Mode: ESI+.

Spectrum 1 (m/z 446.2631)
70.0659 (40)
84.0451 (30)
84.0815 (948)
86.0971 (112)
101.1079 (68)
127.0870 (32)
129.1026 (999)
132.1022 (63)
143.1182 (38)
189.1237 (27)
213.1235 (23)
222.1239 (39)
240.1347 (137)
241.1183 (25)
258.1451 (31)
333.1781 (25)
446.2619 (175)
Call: Ion C19H36N5O7+, likely [M+H]+ of C19H35N5O7; structure open. Estimated probability 0.94. RT = 0.9 min.
Peaks:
- m/z 446.2619 precursor
- m/z 240.1347 C11H18N3O3+
- m/z 132.1022 C6H14NO2+
- m/z 129.1026 C6H13N2O+
- m/z 101.1079 C5H13N2+
- m/z 86.0971 C5H12N+
- m/z 84.0815 C5H10N+
- m/z 70.0659 C4H8N+

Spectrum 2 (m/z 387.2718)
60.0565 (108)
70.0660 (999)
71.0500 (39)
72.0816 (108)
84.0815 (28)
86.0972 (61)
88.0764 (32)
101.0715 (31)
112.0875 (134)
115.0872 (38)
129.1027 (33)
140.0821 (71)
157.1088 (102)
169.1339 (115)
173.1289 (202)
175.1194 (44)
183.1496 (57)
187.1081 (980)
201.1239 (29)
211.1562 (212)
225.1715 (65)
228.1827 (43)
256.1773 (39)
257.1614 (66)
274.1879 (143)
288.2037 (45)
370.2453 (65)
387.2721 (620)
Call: Ion C17H35N6O4+, likely [M+H]+ of C17H34N6O4; structure open. Estimated probability 0.99. RT = 1.0 min.
Peaks:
- m/z 387.2721 precursor
- m/z 370.2453 C17H32N5O4+ (loss of NH3)
- m/z 288.2037 C12H26N5O3+ (loss of C5H9NO)
- m/z 274.1879 C11H24N5O3+ (loss of C6H11NO)
- m/z 257.1614 C11H21N4O3+ (loss of C6H14N2O)
- m/z 228.1827 C10H22N5O+ (loss of C7H13NO3)
- m/z 225.1715 C11H21N4O+ (loss of C6H14N2O3)
- m/z 211.1562 C10H19N4O+ (loss of C7H16N2O3)
- m/z 187.1081 C8H15N2O3+
- m/z 183.1496 C10H19N2O+
- m/z 175.1194 C6H15N4O2+
- m/z 173.1289 C8H17N2O2+
- m/z 169.1339 C9H17N2O+
- m/z 157.1088 C6H13N4O+
- m/z 140.0821 C6H10N3O+
- m/z 112.0875 C5H10N3+
- m/z 86.0972 C5H12N+
- m/z 72.0816 C4H10N+
- m/z 70.0660 C4H8N+

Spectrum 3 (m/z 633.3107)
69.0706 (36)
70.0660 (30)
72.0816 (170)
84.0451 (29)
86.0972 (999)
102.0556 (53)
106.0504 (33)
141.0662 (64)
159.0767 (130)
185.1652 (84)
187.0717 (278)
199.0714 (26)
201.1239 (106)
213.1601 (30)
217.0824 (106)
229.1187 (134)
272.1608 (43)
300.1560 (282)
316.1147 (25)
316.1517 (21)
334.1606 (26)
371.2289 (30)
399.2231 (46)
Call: Ion C26H45N6O12+, likely [M+H]+ of C26H44N6O12; structure open. Class: Carboxylic acids and derivatives. Estimated probability 0.99. RT = 1.8 min.
Peaks:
- m/z 399.2231 C17H35O10+
- m/z 300.1560 C13H22N3O5+
- m/z 272.1608 C12H22N3O4+
- m/z 229.1187 C10H17N2O4+
- m/z 217.0824 C8H13N2O5+
- m/z 201.1239 C9H17N2O3+
- m/z 187.0717 C7H11N2O4+
- m/z 185.1652 C10H21N2O+
- m/z 159.0767 C6H11N2O3+
- m/z 141.0662 C6H9N2O2+
- m/z 102.0556 C4H8NO2+
- m/z 86.0972 C5H12N+
- m/z 72.0816 C4H10N+
Structure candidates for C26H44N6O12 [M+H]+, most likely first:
- CCC(C)C(NC(=O)C(CCC(=O)O)NC(=O)CN)C(=O)NC(C(=O)NC(CCC(=O)O)C(=O)NC(CO)C(=O)O)C(C)C (in silico): 15%
- other: 85%

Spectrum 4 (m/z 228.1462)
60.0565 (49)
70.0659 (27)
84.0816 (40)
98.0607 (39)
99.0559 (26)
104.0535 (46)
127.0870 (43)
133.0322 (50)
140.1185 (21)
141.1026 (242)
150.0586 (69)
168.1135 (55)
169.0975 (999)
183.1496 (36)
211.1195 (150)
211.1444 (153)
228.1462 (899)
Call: The ion is C9H18N5O2+. Class: Carboxylic acids and derivatives. Estimated probability 0.99. RT = 0.7 min.
Peaks:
- m/z 228.1462 precursor
- m/z 211.1444 C9H17N5O+•
- m/z 211.1195 C9H15N4O2+ (loss of NH3)
- m/z 169.0975 C8H13N2O2+ (loss of CH5N3)
- m/z 168.1135 C8H14N3O+ (loss of CH4N2O)
- m/z 141.1026 C7H13N2O+ (loss of C2H5N3O)
- m/z 127.0870 C6H11N2O+ (loss of C3H7N3O)

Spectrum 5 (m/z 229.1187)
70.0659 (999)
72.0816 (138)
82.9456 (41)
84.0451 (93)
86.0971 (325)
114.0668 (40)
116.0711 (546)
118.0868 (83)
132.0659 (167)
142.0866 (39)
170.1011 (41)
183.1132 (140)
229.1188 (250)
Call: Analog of H-Pro-Val-OH (CC(C)C(NC(=O)C1CCCN1)C(=O)O); mass difference +13.9793, +O -H2. So [M+H]+ of C10H16N2O4. The scaffold is a hypothesis. RT = 0.7 min.
Peaks:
- m/z 229.1188 precursor
- m/z 183.1132 C9H15N2O2+ (loss of CH2O2)
- m/z 132.0659 C5H10NO3+ (loss of C5H7NO)
- m/z 118.0868 C5H12NO2+ (loss of C5H5NO2)
- m/z 116.0711 C5H10NO2+ (loss of C5H7NO2)
- m/z 86.0971 C5H12N+ (loss of C5H5NO4)
- m/z 84.0451 C4H6NO+ (loss of C6H11NO3)
- m/z 72.0816 C4H10N+ (loss of C6H7NO4)
- m/z 70.0659 C4H8N+ (loss of C6H9NO4)

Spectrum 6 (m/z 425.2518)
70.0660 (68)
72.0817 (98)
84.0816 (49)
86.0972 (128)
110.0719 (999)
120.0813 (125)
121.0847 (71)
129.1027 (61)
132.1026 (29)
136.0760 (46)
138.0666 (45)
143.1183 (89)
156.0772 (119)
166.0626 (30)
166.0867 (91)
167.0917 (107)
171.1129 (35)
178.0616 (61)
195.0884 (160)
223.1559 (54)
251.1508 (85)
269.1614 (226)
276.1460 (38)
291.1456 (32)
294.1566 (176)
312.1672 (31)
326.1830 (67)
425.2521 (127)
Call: Ion C19H33N6O5+, likely [M+H]+ of C19H32N6O5; structure open. Class: Polypeptides. Estimated probability 0.99. RT = 1.0 min.
Peaks:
- m/z 425.2521 precursor
- m/z 326.1830 C14H24N5O4+ (loss of C5H9NO)
- m/z 294.1566 C13H20N5O3+ (loss of C6H13NO2)
- m/z 269.1614 C12H21N4O3+ (loss of C7H12N2O2)
- m/z 251.1508 C12H19N4O2+ (loss of C7H14N2O3)
- m/z 223.1559 C11H19N4O+
- m/z 195.0884 C8H11N4O2+
- m/z 178.0616 C8H8N3O2+
- m/z 167.0917 C6H15O5+
- m/z 166.0867 C9H12NO2+
- m/z 156.0772 C6H10N3O2+
- m/z 143.1183 C7H15N2O+
- m/z 138.0666 C6H8N3O+
- m/z 136.0760 C8H10NO+
- m/z 129.1027 C6H13N2O+
- m/z 120.0813 C8H10N+
- m/z 110.0719 C5H8N3+
- m/z 86.0972 C5H12N+
- m/z 84.0816 C5H10N+
- m/z 72.0817 C4H10N+
- m/z 70.0660 C4H8N+
Structure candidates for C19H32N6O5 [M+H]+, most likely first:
- CCC(C)C(NC(=O)C(Cc1cnc[nH]1)NC(=O)CNC(=O)C(N)C(C)C)C(=O)O (in silico): 6%
- CC(C)CC(NC(=O)C(Cc1cnc[nH]1)NC(=O)CNC(=O)C(N)C(C)C)C(=O)O (in silico): 4%
- other: 90%

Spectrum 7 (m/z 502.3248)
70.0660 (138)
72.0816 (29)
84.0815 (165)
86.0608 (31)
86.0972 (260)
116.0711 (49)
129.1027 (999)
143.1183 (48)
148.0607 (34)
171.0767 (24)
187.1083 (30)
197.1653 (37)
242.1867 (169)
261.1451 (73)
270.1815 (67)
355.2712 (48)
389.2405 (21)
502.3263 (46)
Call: Ion C23H44N5O7+, likely [M+H]+ of C23H43N5O7; structure open. Class: Polypeptides. Estimated probability 0.97. RT = 1.4 min.
Peaks:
- m/z 502.3263 precursor
- m/z 355.2712 C18H35N4O3+ (loss of C5H9NO4)
- m/z 270.1815 C13H24N3O3+
- m/z 261.1451 C11H21N2O5+
- m/z 242.1867 C12H24N3O2+
- m/z 143.1183 C7H15N2O+
- m/z 129.1027 C6H13N2O+
- m/z 116.0711 C5H10NO2+
- m/z 86.0972 C5H12N+
- m/z 84.0815 C5H10N+
- m/z 70.0660 C4H8N+

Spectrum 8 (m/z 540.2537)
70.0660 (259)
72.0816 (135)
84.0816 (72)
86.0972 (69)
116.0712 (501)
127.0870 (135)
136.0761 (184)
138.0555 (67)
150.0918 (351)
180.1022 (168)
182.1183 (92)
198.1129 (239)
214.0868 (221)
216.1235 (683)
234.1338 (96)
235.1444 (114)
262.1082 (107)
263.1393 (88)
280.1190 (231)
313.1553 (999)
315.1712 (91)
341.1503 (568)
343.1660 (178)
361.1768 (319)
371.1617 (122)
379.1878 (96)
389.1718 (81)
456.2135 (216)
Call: Ion C25H38N3O10+, likely [M+H]+ of C25H37N3O10; structure open. Class: Carboxylic acids and derivatives. Estimated probability 0.90. RT = 1.9 min.
Peaks:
- m/z 456.2135 C24H30N3O6+ (loss of CH8O4)
- m/z 389.1718 C20H25N2O6+ (loss of C5H13NO4)
- m/z 379.1878 C19H27N2O6+ (loss of C6H11NO4)
- m/z 361.1768 C19H25N2O5+ (loss of C6H13NO5)
- m/z 343.1660 C19H23N2O4+ (loss of C6H15NO6)
- m/z 315.1712 C18H23N2O3+
- m/z 313.1553 C18H21N2O3+
- m/z 280.1190 C14H18NO5+
- m/z 263.1393 C14H19N2O3+
- m/z 262.1082 C14H16NO4+
- m/z 235.1444 C13H19N2O2+
- m/z 234.1338 C10H20NO5+
- m/z 216.1235 C10H18NO4+
- m/z 214.0868 C13H12NO2+
- m/z 198.1129 C10H16NO3+
- m/z 182.1183 C10H16NO2+
- m/z 180.1022 C10H14NO2+
- m/z 150.0918 C9H12NO+
- m/z 138.0555 C7H8NO2+
- m/z 136.0761 C8H10NO+
- m/z 127.0870 C6H11N2O+
- m/z 116.0712 C5H10NO2+
- m/z 86.0972 C5H12N+
- m/z 84.0816 C5H10N+
- m/z 72.0816 C4H10N+
- m/z 70.0660 C4H8N+
Structure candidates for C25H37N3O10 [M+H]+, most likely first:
- CC(C)C(NCC(=O)C(O)C(O)C(O)CO)C(=O)NC(Cc1ccc(O)cc1)C(=O)N1CCCC1C(=O)O (in silico): 11%
- CC(C)C(NC(=O)C(Cc1ccc(O)cc1)NCC(=O)C(O)C(O)C(O)CO)C(=O)N1CCCC1C(=O)O (in silico): 6%
- other: 83%

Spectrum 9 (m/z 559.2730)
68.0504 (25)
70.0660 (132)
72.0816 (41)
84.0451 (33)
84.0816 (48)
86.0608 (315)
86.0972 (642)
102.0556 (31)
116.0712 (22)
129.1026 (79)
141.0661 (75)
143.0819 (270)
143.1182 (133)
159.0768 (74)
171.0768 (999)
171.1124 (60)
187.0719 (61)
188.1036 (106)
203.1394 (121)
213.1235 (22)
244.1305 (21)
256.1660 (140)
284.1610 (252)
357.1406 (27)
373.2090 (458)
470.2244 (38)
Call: Ion C23H39N6O10+, likely [M+H]+ of C23H38N6O10; structure open. Class: Carboxylic acids and derivatives. Estimated probability 0.91. RT = 1.4 min.
Peaks:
- m/z 284.1610 C13H22N3O4+
- m/z 256.1660 C12H22N3O3+
- m/z 203.1394 C9H19N2O3+
- m/z 188.1036 C7H14N3O3+
- m/z 187.0719 C7H11N2O4+
- m/z 171.0768 C7H11N2O3+
- m/z 159.0768 C6H11N2O3+
- m/z 143.1182 C7H15N2O+
- m/z 143.0819 C6H11N2O2+
- m/z 141.0661 C6H9N2O2+
- m/z 129.1026 C6H13N2O+
- m/z 86.0972 C5H12N+
- m/z 86.0608 C4H8NO+
- m/z 84.0816 C5H10N+
- m/z 72.0816 C4H10N+
- m/z 70.0660 C4H8N+

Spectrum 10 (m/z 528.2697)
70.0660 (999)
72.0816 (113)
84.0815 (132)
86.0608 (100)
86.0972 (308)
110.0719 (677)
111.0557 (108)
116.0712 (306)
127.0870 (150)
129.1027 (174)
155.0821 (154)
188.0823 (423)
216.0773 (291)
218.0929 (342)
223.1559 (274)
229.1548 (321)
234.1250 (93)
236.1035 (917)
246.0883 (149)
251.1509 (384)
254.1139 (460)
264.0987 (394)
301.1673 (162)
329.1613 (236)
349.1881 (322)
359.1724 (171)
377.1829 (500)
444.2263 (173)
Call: Ion C23H38N5O9+, likely [M+H]+ of C23H37N5O9; structure open. Class: Carboxylic acids and derivatives. Estimated probability 0.91. RT = 1.2 min.
Peaks:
- m/z 359.1724 C17H27O8+ (loss of C6H11N5O)
- m/z 329.1613 C16H25O7+ (loss of C7H13N5O2)
- m/z 301.1673 C16H21N4O2+
- m/z 264.0987 C12H14N3O4+
- m/z 254.1139 C11H16N3O4+
- m/z 251.1509 C12H19N4O2+
- m/z 246.0883 C12H12N3O3+
- m/z 236.1035 C11H14N3O3+
- m/z 234.1250 C12H16N3O2+
- m/z 229.1548 C11H21N2O3+
- m/z 223.1559 C11H19N4O+
- m/z 218.0929 C11H12N3O2+
- m/z 216.0773 C11H10N3O2+
- m/z 188.0823 C10H10N3O+
- m/z 155.0821 C7H11N2O2+
- m/z 129.1027 C6H13N2O+
- m/z 127.0870 C6H11N2O+
- m/z 116.0712 C5H10NO2+
- m/z 111.0557 C5H7N2O+
- m/z 110.0719 C5H8N3+
- m/z 86.0972 C5H12N+
- m/z 86.0608 C4H8NO+
- m/z 84.0815 C5H10N+
- m/z 72.0816 C4H10N+
- m/z 70.0660 C4H8N+
Structure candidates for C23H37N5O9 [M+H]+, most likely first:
- CC(C)CC(NC(=O)C(Cc1cnc[nH]1)NCC(=O)C(O)C(O)C(O)CO)C(=O)N1CCCC1C(=O)O (in silico): 15%
- CCC(C)C(NC(=O)C(Cc1cnc[nH]1)NCC(=O)C(O)C(O)C(O)CO)C(=O)N1CCCC1C(=O)O (in silico): 5%
- other: 80%

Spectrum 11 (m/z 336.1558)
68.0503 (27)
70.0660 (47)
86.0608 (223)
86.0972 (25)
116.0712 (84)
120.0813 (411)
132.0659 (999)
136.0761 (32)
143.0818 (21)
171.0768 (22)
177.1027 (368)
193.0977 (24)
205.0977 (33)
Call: Ion C16H22N3O5+, likely [M+H]+ of C16H21N3O5; structure open. Class: Carboxylic acids and derivatives. Estimated probability 0.99. RT = 1.5 min.
Peaks:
- m/z 177.1027 C10H13N2O+ (loss of C6H9NO4)
- m/z 132.0659 C5H10NO3+
- m/z 120.0813 C8H10N+
- m/z 116.0712 C5H10NO2+
- m/z 86.0608 C4H8NO+
- m/z 70.0660 C4H8N+
Structure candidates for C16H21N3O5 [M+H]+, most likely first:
- NCC(=O)NC(Cc1ccccc1)C(=O)N1CC(O)CC1C(=O)O (in silico): 13%
- NC(Cc1ccccc1)C(=O)NCC(=O)N1CC(O)CC1C(=O)O (in silico): 8%
- other: 79%

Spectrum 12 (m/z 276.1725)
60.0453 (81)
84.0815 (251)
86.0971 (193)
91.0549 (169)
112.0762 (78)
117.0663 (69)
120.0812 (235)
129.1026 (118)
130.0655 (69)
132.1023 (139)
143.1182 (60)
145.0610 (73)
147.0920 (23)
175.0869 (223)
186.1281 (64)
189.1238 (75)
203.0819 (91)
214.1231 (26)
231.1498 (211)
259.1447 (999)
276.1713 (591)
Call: The ion is C15H22N3O2+. Class: Carboxylic acids and derivatives. Estimated probability 1.00. RT = 1.1 min.
Peaks:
- m/z 276.1713 precursor
- m/z 259.1447 C15H19N2O2+ (loss of NH3)
- m/z 231.1498 C14H19N2O+ (loss of CH3NO)
- m/z 203.0819 C11H11N2O2+ (loss of C4H11N)
- m/z 186.1281 C13H16N+ (loss of C2H6N2O2)
- m/z 175.0869 C10H11N2O+ (loss of C5H11NO)
- m/z 143.1182 C7H15N2O+ (loss of C8H7NO)
- m/z 132.1023 C6H14NO2+ (loss of C9H8N2)
- m/z 130.0655 C9H8N+ (loss of C6H14N2O2)
- m/z 129.1026 C6H13N2O+ (loss of C9H9NO)
- m/z 120.0812 C8H10N+ (loss of C7H12N2O2)
- m/z 117.0663 C4H9N2O2+ (loss of C11H13N)
- m/z 112.0762 C6H10NO+ (loss of C9H12N2O)
- m/z 91.0549 C7H7+ (loss of C8H15N3O2)
- m/z 86.0971 C5H12N+ (loss of C10H10N2O2)
- m/z 84.0815 C5H10N+ (loss of C10H12N2O2)
- m/z 60.0453 C2H6NO+
Structure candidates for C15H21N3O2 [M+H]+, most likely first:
- 3-(4-aminobutyl)-6-benzylpiperazine-2,5-dione, NCCCCC1NC(=O)C(Cc2ccccc2)NC1=O: 41%
- other: 59%

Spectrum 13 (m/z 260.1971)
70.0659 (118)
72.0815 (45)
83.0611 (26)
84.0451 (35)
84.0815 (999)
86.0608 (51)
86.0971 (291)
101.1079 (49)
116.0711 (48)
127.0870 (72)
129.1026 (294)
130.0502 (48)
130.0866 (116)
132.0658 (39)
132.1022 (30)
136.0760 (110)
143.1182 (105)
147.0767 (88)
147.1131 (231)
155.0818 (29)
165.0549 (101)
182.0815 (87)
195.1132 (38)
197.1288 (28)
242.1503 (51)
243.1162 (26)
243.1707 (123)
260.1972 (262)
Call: Tentative: Lysyl-Isoleucine (C12H25N3O3, [M+H]+), CCC(C)C(NC(=O)C(N)CCCCN)C(=O)O, or a close isomer. Could also be isoleucyl-lysine (CCC(C)C(N)C(=O)NC(CCCCN)C(=O)O). RT = 0.7 min.
Peaks:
- m/z 260.1972 precursor
- m/z 243.1707 C12H23N2O3+ (loss of NH3)
- m/z 147.1131 C6H15N2O2+ (loss of C6H11NO)
- m/z 147.0767 C5H11N2O3+ (loss of C7H15N)
- m/z 143.1182 C7H15N2O+ (loss of C5H11NO2)
- m/z 132.1022 C6H14NO2+ (loss of C6H12N2O)
- m/z 130.0866 C6H12NO2+ (loss of C6H14N2O)
- m/z 130.0502 C5H8NO3+ (loss of C7H18N2)
- m/z 129.1026 C6H13N2O+ (loss of C6H13NO2)
- m/z 116.0711 C5H10NO2+ (loss of C7H16N2O)
- m/z 101.1079 C5H13N2+ (loss of C7H13NO3)
- m/z 86.0971 C5H12N+ (loss of C7H14N2O3)
- m/z 84.0815 C5H10N+ (loss of C7H16N2O3)
- m/z 84.0451 C4H6NO+ (loss of C8H20N2O2)
- m/z 72.0815 C4H10N+ (loss of C8H16N2O3)
- m/z 70.0659 C4H8N+ (loss of C8H18N2O3)

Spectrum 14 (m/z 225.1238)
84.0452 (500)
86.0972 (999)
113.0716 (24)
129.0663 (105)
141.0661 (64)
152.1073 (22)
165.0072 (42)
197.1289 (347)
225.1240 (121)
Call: The ion is C11H17N2O3+. Class: Carboxylic acids and derivatives. Estimated probability 1.00. RT = 2.3 min.
Peaks:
- m/z 225.1240 precursor
- m/z 197.1289 C10H17N2O2+ (loss of CO)
- m/z 141.0661 C6H9N2O2+ (loss of C5H8O)
- m/z 129.0663 C5H9N2O2+ (loss of C6H8O)
- m/z 86.0972 C5H12N+ (loss of C6H5NO3)
- m/z 84.0452 C4H6NO+ (loss of C7H11NO2)

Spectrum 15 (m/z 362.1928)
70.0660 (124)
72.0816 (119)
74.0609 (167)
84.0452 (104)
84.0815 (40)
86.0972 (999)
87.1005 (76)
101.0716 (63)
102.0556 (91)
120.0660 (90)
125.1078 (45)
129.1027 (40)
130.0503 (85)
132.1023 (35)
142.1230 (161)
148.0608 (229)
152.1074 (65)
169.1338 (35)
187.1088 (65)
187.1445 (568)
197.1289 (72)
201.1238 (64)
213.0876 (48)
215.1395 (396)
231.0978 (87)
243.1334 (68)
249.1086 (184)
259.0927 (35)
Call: Ion C15H28N3O7+, likely [M+H]+ of C15H27N3O7; structure open. Estimated probability 1.00. RT = 1.0 min.
Peaks:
- m/z 249.1086 C9H17N2O6+ (loss of C6H11NO)
- m/z 231.0978 C9H15N2O5+ (loss of C6H13NO2)
- m/z 215.1395 C10H19N2O3+ (loss of C5H9NO4)
- m/z 213.0876 C9H13N2O4+ (loss of C6H15NO3)
- m/z 201.1238 C9H17N2O3+ (loss of C6H11NO4)
- m/z 197.1289 C10H17N2O2+ (loss of C5H11NO5)
- m/z 187.1445 C9H19N2O2+ (loss of C6H9NO5)
- m/z 187.1088 C8H15N2O3+ (loss of C7H13NO4)
- m/z 152.1074 C9H14NO+
- m/z 148.0608 C5H10NO4+
- m/z 142.1230 C8H16NO+
- m/z 130.0503 C5H8NO3+
- m/z 129.1027 C6H13N2O+
- m/z 125.1078 C7H13N2+
- m/z 120.0660 C4H10NO3+
- m/z 102.0556 C4H8NO2+
- m/z 101.0716 C4H9N2O+
- m/z 86.0972 C5H12N+
- m/z 84.0815 C5H10N+
- m/z 84.0452 C4H6NO+
- m/z 74.0609 C3H8NO+
- m/z 72.0816 C4H10N+
- m/z 70.0660 C4H8N+
Structure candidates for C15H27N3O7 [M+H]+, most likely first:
- Leu-Thr-Glu, CC(C)CC(N)C(=O)NC(C(=O)NC(CCC(=O)O)C(=O)O)C(C)O: 12%
- Ile-Thr-Glu, CCC(C)C(N)C(=O)NC(C(=O)NC(CCC(=O)O)C(=O)O)C(C)O: 9%
- other: 79%

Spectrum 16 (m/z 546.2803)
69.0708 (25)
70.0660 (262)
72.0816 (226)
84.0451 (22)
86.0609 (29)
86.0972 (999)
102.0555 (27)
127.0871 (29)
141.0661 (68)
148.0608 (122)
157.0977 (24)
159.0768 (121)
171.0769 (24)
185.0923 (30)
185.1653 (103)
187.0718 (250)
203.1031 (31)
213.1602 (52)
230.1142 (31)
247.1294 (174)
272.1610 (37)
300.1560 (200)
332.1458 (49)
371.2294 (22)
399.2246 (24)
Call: Ion C23H40N5O10+, likely [M+H]+ of C23H39N5O10; structure open. Class: Carboxylic acids and derivatives. Estimated probability 0.97. RT = 1.4 min.
Peaks:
- m/z 332.1458 C13H22N3O7+
- m/z 300.1560 C13H22N3O5+
- m/z 247.1294 C10H19N2O5+
- m/z 213.1602 C11H21N2O2+
- m/z 187.0718 C7H11N2O4+
- m/z 185.1653 C10H21N2O+
- m/z 159.0768 C6H11N2O3+
- m/z 148.0608 C5H10NO4+
- m/z 141.0661 C6H9N2O2+
- m/z 86.0972 C5H12N+
- m/z 72.0816 C4H10N+
- m/z 70.0660 C4H8N+
Structure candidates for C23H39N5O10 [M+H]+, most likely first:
- CCC(C)C(NC(=O)C(CCC(=O)O)NC(=O)CN)C(=O)NC(C(=O)NC(CCC(=O)O)C(=O)O)C(C)C (in silico): 13%
- other: 87%

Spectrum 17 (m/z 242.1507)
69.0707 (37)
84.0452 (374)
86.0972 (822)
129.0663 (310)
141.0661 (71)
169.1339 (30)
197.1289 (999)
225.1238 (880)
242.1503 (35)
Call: The ion is C11H20N3O3+. Class: Carboxylic acids and derivatives. Estimated probability 1.00. RT = 2.2 min.
Peaks:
- m/z 242.1503 precursor
- m/z 225.1238 C11H17N2O3+ (loss of NH3)
- m/z 197.1289 C10H17N2O2+ (loss of CH3NO)
- m/z 141.0661 C6H9N2O2+ (loss of C5H11NO)
- m/z 129.0663 C5H9N2O2+ (loss of C6H11NO)
- m/z 86.0972 C5H12N+ (loss of C6H8N2O3)
- m/z 84.0452 C4H6NO+ (loss of C7H14N2O2)

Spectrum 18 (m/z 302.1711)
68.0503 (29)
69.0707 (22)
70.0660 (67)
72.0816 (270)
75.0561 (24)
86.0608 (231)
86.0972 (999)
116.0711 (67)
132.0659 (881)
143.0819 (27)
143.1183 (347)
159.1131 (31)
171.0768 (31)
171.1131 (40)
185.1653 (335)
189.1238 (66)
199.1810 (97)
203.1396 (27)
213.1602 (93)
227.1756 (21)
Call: Ion C13H24N3O5+, likely [M+H]+ of C13H23N3O5; structure open. Class: Carboxylic acids and derivatives. Estimated probability 1.00. RT = 1.2 min.
Peaks:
- m/z 213.1602 C11H21N2O2+ (loss of C2H3NO3)
- m/z 199.1810 C11H23N2O+ (loss of C2HNO4)
- m/z 189.1238 C8H17N2O3+ (loss of C5H7NO2)
- m/z 185.1653 C10H21N2O+ (loss of C3H3NO4)
- m/z 143.1183 C7H15N2O+ (loss of C6H9NO4)
- m/z 132.0659 C5H10NO3+ (loss of C8H14N2O2)
- m/z 116.0711 C5H10NO2+ (loss of C8H14N2O3)
- m/z 86.0972 C5H12N+
- m/z 86.0608 C4H8NO+
- m/z 72.0816 C4H10N+
- m/z 70.0660 C4H8N+
Structure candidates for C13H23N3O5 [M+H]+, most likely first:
- CCC(C)C(NC(=O)CN)C(=O)N1CC(O)CC1C(=O)O (in silico): 15%
- CC(C)CC(NC(=O)CN)C(=O)N1CC(O)CC1C(=O)O: 13%
- other: 72%

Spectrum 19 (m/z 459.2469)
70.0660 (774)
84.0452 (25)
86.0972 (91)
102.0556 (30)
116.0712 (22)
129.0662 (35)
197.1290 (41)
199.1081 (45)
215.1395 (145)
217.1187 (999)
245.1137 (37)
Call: The ion is C20H35N4O8+. Class: Polypeptides. Estimated probability 0.99. RT = 1.6 min.
Peaks:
- m/z 217.1187 C9H17N2O4+
- m/z 215.1395 C10H19N2O3+
- m/z 199.1081 C9H15N2O3+
- m/z 197.1290 C10H17N2O2+
- m/z 86.0972 C5H12N+
- m/z 70.0660 C4H8N+

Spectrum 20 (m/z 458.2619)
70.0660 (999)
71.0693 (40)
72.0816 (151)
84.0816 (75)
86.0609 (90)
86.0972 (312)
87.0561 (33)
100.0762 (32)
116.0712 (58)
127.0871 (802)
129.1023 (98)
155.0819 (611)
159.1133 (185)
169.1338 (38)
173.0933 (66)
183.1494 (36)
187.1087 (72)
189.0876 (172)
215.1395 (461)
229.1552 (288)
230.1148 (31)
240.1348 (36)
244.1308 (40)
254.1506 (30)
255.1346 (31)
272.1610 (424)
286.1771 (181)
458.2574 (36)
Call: The ion is C20H36N5O7+. This ion alone may not settle the call. Estimated probability 0.91. RT = 2.2 min.
Peaks:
- m/z 458.2574 precursor
- m/z 286.1771 C13H24N3O4+ (loss of C7H12N2O3)
- m/z 272.1610 C12H22N3O4+ (loss of C8H14N2O3)
- m/z 244.1308 C10H18N3O4+
- m/z 229.1552 C11H21N2O3+
- m/z 215.1395 C10H19N2O3+
- m/z 189.0876 C7H13N2O4+
- m/z 187.1087 C8H15N2O3+
- m/z 173.0933 C7H13N2O3+
- m/z 159.1133 C7H15N2O2+
- m/z 155.0819 C7H11N2O2+
- m/z 129.1023 C6H13N2O+
- m/z 127.0871 C6H11N2O+
- m/z 116.0712 C5H10NO2+
- m/z 86.0972 C5H12N+
- m/z 86.0609 C4H8NO+
- m/z 84.0816 C5H10N+
- m/z 72.0816 C4H10N+
- m/z 70.0660 C4H8N+

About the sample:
Organism or sample type: Bacteroides vulgatus
Instrument: Q Exactive
Preparation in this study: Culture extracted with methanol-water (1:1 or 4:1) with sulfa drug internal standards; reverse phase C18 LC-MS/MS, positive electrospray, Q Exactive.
Sample: extract: methanol-water 1:1; method: C18 reverse phase, positive ESI, Q Exactive; strain: ATCC 8482; treatment: no chemical mixture (control); time: 18 h
Title: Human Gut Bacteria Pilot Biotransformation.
